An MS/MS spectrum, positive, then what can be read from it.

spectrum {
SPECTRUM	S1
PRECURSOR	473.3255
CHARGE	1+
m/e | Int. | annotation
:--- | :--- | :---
473.327 | 49 | C29H45O5+ precursor
357.242 | 14 | C23H33O3+ loss of C6H12O2
301.216 | 6 | C20H29O2+ loss of C9H16O3
299.201 | 5 | C20H27O2+ loss of C9H18O3
203.107 | 4 | C13H15O2+
173.096 | 3 | 
147.117 | 4 | 
121.101 | 3 | 
113.060 | 11 | C6H9O2+
111.080 | 3 | 
109.101 | 4 | 
107.086 | 4 | C8H11+
100.084 | 4 | 
99.080 | 100 | C6H11O+
97.065 | 3 | 
95.085 | 5 | C7H11+
85.065 | 26 | C5H9O+
81.070 | 8 | C6H9+
69.070 | 4 | 
55.055 | 4 | 
}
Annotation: Composition C29H45O5+; not identified further. Class: Steroids and steroid derivatives. (p = 1.00). Retention time: 397 s.

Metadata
Organism or sample type: Alternaria
MS platform: Q Exactive
Sample: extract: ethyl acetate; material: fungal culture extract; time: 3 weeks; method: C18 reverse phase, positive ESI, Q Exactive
Project: Chemical and Genetic Fungal Diversity
